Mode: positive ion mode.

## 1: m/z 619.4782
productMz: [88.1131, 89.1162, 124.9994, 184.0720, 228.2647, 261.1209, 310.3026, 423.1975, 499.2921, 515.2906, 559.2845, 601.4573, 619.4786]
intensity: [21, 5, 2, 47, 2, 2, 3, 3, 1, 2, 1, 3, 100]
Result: Lipid: SM 28:1;O2 (C33H67N2O6P, [M+H]+). Retention time: 214 s.
Fragment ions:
- m/z 619.4786 C33H68N2O6P+ precursor
- m/z 88.1131 C5H14N+

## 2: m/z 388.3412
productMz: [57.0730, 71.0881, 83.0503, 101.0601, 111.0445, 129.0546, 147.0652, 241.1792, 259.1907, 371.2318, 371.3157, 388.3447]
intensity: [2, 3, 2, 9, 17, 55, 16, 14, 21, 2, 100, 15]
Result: The ion is C22H46NO4+. Class: Fatty Acyls. Retention time: 250 s.
Fragment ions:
- m/z 388.3447 C22H46NO4+ precursor
- m/z 371.3157 C22H43O4+ loss of NH3
- m/z 259.1907 C14H27O4+
- m/z 147.0652 C6H11O4+
- m/z 129.0546 C6H9O3+
- m/z 111.0445 C6H7O2+
- m/z 101.0601 C5H9O2+

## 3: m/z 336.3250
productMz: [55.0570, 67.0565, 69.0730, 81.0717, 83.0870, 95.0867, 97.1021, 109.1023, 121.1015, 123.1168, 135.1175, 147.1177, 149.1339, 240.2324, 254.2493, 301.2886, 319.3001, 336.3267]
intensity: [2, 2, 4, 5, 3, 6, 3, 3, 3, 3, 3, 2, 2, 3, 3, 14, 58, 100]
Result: The ion is C22H42NO+. Retention time: 229 s.
Fragment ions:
- m/z 336.3267 C22H42NO+ precursor
- m/z 319.3001 C22H39O+ loss of NH3
- m/z 301.2886 C22H37+ loss of H2O + NH3
- m/z 254.2493 C16H32NO+ loss of C6H10
- m/z 240.2324 C15H30NO+ loss of C7H12
- m/z 147.1177 C11H15+
- m/z 135.1175 C10H15+
- m/z 123.1168 C9H15+
- m/z 121.1015 C9H13+
- m/z 109.1023 C8H13+
- m/z 97.1021 C7H13+

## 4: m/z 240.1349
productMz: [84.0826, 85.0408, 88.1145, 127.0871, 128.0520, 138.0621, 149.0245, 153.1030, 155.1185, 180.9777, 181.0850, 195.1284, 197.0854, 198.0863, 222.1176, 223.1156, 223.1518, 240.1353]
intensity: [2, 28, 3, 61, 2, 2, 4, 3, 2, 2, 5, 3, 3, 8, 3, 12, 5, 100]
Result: Unknown. Retention time: 183 s.

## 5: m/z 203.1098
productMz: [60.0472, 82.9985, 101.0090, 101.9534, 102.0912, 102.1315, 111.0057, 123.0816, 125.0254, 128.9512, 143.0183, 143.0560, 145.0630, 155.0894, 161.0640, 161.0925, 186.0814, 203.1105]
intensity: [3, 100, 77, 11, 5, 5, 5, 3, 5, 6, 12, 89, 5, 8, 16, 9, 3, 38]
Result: Unassigned. Retention time: 211 s.

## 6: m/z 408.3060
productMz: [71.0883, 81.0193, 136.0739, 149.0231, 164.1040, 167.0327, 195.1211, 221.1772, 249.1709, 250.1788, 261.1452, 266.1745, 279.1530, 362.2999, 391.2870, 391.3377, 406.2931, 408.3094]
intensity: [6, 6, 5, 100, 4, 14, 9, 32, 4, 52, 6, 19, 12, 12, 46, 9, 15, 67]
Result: The ion is C24H42NO4+. Class: Benzene and substituted derivatives. Retention time: 180 s.
Fragment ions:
- m/z 408.3094 C24H42NO4+ precursor
- m/z 391.2870 C24H39O4+ loss of NH3
- m/z 266.1745 C15H24NO3+
- m/z 221.1772 C14H23NO+•
- m/z 149.0231 C8H5O3+
- m/z 81.0193 CH5O4+

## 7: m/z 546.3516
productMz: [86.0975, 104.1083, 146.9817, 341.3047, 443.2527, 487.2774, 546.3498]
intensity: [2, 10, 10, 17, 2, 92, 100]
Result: LPC 18:0, C26H54NO7P, [M+Na]+ (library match). The spectrum gives chain length, not branching or attachment site. Belongs to lysophosphatidylcholine. Retention time: 135 s.
Fragment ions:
- m/z 546.3498 C26H54NNaO7P+ precursor
- m/z 487.2774 C23H45NaO7P+ loss of C3H9N
- m/z 443.2527 C21H41NaO6P+
- m/z 341.3047 C21H41O3+
- m/z 146.9817 C2H5NaO4P+

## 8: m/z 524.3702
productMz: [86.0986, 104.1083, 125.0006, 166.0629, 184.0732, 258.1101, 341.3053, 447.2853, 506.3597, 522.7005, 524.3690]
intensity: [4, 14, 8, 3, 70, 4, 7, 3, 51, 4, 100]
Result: lysophosphatidylcholine; LPC 18:0; C26H54NO7P; [M+H]+. Retention time: 134 s.
Fragment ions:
- m/z 524.3690 C26H55NO7P+ precursor
- m/z 506.3597 C26H53NO6P+ loss of H2O
- m/z 447.2853 C23H44O6P+ loss of C3H11NO
- m/z 341.3053 C21H41O3+
- m/z 258.1101 C8H21NO6P+
- m/z 184.0732 C5H15NO4P+
- m/z 125.0006 C2H6O4P+

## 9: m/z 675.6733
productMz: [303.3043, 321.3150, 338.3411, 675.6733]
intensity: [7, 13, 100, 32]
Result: The ion is C44H87N2O2+. Class: Fatty Acyls. Retention time: 266 s.
Fragment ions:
- m/z 675.6733 C44H87N2O2+ precursor
- m/z 338.3411 C22H44NO+
- m/z 321.3150 C22H41O+
- m/z 303.3043 C22H39+

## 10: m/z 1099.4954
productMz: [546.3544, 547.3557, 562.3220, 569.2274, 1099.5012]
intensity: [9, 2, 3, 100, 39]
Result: Not annotated. Retention time: 133 s.

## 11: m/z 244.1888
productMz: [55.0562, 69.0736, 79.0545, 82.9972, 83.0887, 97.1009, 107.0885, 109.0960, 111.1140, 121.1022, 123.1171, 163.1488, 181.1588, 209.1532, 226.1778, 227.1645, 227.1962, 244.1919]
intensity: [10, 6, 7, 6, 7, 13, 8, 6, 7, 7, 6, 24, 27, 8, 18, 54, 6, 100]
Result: The ion is C13H26NO3+. Retention time: 197 s.
Fragment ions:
- m/z 244.1919 C13H26NO3+ precursor
- m/z 227.1645 C13H23O3+ loss of NH3
- m/z 209.1532 C13H21O2+ loss of H2O + NH3
- m/z 181.1588 C12H21O+ loss of CH5NO2
- m/z 163.1488 C12H19+ loss of CH7NO3
- m/z 123.1171 C9H15+
- m/z 121.1022 C9H13+
- m/z 97.1009 C7H13+
- m/z 79.0545 C6H7+

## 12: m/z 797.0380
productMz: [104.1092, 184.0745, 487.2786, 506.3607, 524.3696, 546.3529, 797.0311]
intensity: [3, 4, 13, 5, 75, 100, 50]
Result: Unknown. Retention time: 142 s.

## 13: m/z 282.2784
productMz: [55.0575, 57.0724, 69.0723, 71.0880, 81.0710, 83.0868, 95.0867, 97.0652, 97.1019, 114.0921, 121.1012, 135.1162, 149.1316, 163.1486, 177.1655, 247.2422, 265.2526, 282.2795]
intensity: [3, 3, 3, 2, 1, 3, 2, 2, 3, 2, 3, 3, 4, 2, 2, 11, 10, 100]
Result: Ion C18H36NO+, likely [M+H]+ of C18H35NO; structure open. Class: Fatty Acyls. Retention time: 160 s.
Fragment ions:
- m/z 282.2795 C18H36NO+ precursor
- m/z 265.2526 C18H33O+ loss of NH3
- m/z 247.2422 C18H31+ loss of H2O + NH3
- m/z 135.1162 C10H15+
- m/z 121.1012 C9H13+
- m/z 114.0921 C6H12NO+
- m/z 97.1019 C7H13+
- m/z 97.0652 C6H9O+
- m/z 81.0710 C6H9+

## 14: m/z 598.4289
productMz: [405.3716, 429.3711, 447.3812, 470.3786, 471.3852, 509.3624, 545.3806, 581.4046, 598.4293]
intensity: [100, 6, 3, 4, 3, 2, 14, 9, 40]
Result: Ion C33H60NO8+, likely [M+NH4]+ of C33H56O8; structure open. Retention time: 230 s.
Fragment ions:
- m/z 598.4293 C33H60NO8+ precursor
- m/z 581.4046 C33H57O8+ loss of NH3
- m/z 429.3711 C29H49O2+
- m/z 405.3716 C27H49O2+
Ranked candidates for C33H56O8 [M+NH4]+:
- CCCCCCCCCCCCCCCCCCCCCc1cc(O)cc(OC2OC(C(=O)O)C(O)C(O)C2O)c1 (in silico) 21%
- none of these 79%

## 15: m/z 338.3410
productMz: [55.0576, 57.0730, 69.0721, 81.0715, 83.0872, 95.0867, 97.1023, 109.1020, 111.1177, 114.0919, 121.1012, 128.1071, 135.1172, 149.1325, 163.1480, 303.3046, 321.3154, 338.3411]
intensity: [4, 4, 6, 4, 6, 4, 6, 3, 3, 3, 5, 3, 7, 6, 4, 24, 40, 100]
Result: The ion is C22H44NO+. Class: Fatty Acyls. Retention time: 265 s.
Fragment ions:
- m/z 338.3411 C22H44NO+ precursor
- m/z 321.3154 C22H41O+ loss of NH3
- m/z 303.3046 C22H39+ loss of H2O + NH3
- m/z 163.1480 C12H19+
- m/z 149.1325 C11H17+
- m/z 135.1172 C10H15+
- m/z 128.1071 C7H14NO+
- m/z 121.1012 C9H13+
- m/z 114.0919 C6H12NO+
- m/z 111.1177 C8H15+
- m/z 109.1020 C8H13+

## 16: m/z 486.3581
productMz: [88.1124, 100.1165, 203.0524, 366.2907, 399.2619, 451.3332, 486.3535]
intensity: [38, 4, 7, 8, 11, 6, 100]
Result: Unknown. Retention time: 203 s.

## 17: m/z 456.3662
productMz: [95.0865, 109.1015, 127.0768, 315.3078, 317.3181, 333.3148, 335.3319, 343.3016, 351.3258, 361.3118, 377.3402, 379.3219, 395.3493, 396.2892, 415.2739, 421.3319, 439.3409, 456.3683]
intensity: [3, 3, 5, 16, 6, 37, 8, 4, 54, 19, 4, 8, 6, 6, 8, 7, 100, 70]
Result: Ion C26H50NO5+, likely [M+NH4]+ of C26H46O5; structure open. Retention time: 240 s.
Fragment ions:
- m/z 456.3683 C26H50NO5+ precursor
- m/z 439.3409 C26H47O5+ loss of NH3
- m/z 421.3319 C26H45O4+ loss of H2O + NH3
- m/z 379.3219 C24H43O3+ loss of C2H7NO2
- m/z 377.3402 C25H45O2+ loss of CH5NO3
- m/z 361.3118 C24H41O2+ loss of C2H9NO3
- m/z 351.3258 C23H43O2+
- m/z 343.3016 C24H39O+
- m/z 335.3319 C23H43O+
- m/z 333.3148 C23H41O+
Ranked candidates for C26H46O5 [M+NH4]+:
- CCCCCCCCCCCCCCCCCC=C1CC(CO)(COC(C)=O)OC1=O 46%
- none of these 54%

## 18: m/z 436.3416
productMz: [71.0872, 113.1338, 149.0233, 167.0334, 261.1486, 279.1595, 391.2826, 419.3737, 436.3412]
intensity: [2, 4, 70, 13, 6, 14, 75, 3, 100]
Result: Ion C26H46NO4+, likely [M+NH4]+ of C26H42O4; structure open. Class: Benzene and substituted derivatives. Retention time: 221 s.
Fragment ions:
- m/z 436.3412 C26H46NO4+ precursor
- m/z 391.2826 C24H39O4+ loss of C2H7N
- m/z 279.1595 C16H23O4+
- m/z 167.0334 C8H7O4+
- m/z 149.0233 C8H5O3+

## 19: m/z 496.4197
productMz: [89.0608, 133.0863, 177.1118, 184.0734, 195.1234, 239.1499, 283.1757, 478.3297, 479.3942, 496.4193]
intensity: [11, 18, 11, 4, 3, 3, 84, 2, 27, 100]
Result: Ion C26H58NO7+, likely [M+NH4]+ of C26H54O7; structure open. Class: Organooxygen compounds. Retention time: 144 s.
Fragment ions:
- m/z 496.4193 C26H58NO7+ precursor
- m/z 479.3942 C26H55O7+ loss of NH3
- m/z 283.1757 C12H27O7+
Ranked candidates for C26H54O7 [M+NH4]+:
- 3,6,9,12,15,18-Hexaoxadotriacontan-1-ol, CCCCCCCCCCCCCCOCCOCCOCCOCCOCCOCCO 30%
- CCCCCCCCCCCCC(C)OCCOCCOCCOCCOCCOCCO (in silico) 7%
- none of these 63%

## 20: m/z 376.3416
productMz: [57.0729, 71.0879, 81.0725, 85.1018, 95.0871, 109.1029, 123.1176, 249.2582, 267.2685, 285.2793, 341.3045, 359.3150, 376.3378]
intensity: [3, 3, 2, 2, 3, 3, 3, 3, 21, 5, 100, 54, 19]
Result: Ion C21H46NO4+, likely [M+NH4]+ of C21H42O4; structure open. Class: Glycerolipids. Retention time: 216 s.
Fragment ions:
- m/z 359.3150 C21H43O4+ loss of NH3
- m/z 341.3045 C21H41O3+ loss of H2O + NH3
- m/z 285.2793 C18H37O2+ loss of C3H9NO2
- m/z 267.2685 C18H35O+

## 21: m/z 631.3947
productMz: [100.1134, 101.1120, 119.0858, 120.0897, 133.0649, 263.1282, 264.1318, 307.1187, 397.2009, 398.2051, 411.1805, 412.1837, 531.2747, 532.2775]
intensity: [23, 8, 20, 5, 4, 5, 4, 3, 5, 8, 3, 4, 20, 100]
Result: No confident match or formula. Retention time: 166 s.

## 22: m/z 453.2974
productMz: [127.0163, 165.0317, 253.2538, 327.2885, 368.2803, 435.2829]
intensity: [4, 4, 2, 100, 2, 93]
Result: Not annotated. Retention time: 188 s.

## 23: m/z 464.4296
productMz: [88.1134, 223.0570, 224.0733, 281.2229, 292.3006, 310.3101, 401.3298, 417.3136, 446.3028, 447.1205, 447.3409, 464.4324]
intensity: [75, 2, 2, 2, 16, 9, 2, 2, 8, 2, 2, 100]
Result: Not annotated. Retention time: 127 s.

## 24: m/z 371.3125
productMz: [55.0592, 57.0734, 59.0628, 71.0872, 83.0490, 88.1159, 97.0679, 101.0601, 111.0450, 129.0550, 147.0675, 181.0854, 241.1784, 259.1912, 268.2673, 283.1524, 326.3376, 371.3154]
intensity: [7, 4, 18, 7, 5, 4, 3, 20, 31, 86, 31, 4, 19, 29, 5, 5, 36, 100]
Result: Ion C22H43O4+, likely [M+H]+ of C22H42O4; structure open. Class: Fatty Acyls. Retention time: 247 s.
Fragment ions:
- m/z 371.3154 C22H43O4+ precursor
- m/z 259.1912 C14H27O4+
- m/z 129.0550 C6H9O3+
- m/z 111.0450 C6H7O2+
- m/z 101.0601 C5H9O2+
- m/z 83.0490 C5H7O+
Ranked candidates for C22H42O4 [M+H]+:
- Di(2-ethylhexyl) adipate, CCCCC(CC)COC(=O)CCCCC(=O)OCC(CC)CCCC 30%
- Dioctyl adipate, CCCCCCCCOC(=O)CCCCC(=O)OCCCCCCCC 11%
- none of these 59%

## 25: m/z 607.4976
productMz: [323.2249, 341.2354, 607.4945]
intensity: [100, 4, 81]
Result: No annotation. Retention time: 189 s.

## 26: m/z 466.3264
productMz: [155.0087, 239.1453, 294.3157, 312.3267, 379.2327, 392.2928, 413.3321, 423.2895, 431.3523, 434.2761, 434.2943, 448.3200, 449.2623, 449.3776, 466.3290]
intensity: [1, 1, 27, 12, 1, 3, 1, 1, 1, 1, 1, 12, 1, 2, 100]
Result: Ion C23H49NO6P+, likely [M+H]+ of C23H48NO6P; structure open. Class: Glycerophospholipids. Retention time: 167 s.
Fragment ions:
- m/z 466.3290 C23H49NO6P+ precursor
- m/z 448.3200 C23H47NO5P+ loss of H2O
- m/z 423.2895 C21H44O6P+ loss of C2H5N
- m/z 392.2928 C20H43NO4P+ loss of C3H6O2
- m/z 312.3267 C20H42NO+
- m/z 294.3157 C20H40N+

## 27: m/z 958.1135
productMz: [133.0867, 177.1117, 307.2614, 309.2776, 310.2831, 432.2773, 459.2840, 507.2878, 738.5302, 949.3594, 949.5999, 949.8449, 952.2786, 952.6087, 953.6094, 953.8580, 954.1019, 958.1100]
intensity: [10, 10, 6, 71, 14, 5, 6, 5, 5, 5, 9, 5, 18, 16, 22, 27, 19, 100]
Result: Unassigned. Retention time: 262 s.

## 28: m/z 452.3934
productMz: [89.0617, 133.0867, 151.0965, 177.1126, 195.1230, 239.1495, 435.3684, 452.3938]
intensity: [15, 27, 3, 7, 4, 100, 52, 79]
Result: Ion C24H54NO6+, likely [M+NH4]+ of C24H50O6; structure open. Class: Organooxygen compounds. Retention time: 150 s.
Fragment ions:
- m/z 452.3938 C24H54NO6+ precursor
- m/z 435.3684 C24H51O6+ loss of NH3
- m/z 239.1495 C10H23O6+
Ranked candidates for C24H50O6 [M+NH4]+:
- CCCCCCCCCCCCCCOCCOCCOCCOCCOCCO 43%
- CCCCCCCCCCCCC(C)OCCOCCOCCOCCOCCO (in silico) 5%
- none of these 52%

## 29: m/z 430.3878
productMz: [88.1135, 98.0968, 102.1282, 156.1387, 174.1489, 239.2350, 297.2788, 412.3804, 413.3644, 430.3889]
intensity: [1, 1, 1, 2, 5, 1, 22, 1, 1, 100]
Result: Ion C25H52NO4+, likely [M+H]+ of C25H51NO4; structure open. Class: Fatty Acyls. Retention time: 239 s.
Fragment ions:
- m/z 430.3889 C25H52NO4+ precursor
- m/z 412.3804 C25H50NO3+ loss of H2O
- m/z 297.2788 C19H37O2+
- m/z 174.1489 C9H20NO2+
- m/z 156.1387 C9H18NO+
Ranked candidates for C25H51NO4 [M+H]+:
- CCCCCCCCCCCCCCCC(=O)OC(C)CN(CC(C)O)CC(C)O (in silico) 17%
- none of these 83%

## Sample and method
Sample origin: Rattus norvegicus
Run details: material: plasma; time: 4 week of age; strain: high capacity runner (HCR); sex: Male; treatment: untrained control; method: RP LC-QTOF
Title: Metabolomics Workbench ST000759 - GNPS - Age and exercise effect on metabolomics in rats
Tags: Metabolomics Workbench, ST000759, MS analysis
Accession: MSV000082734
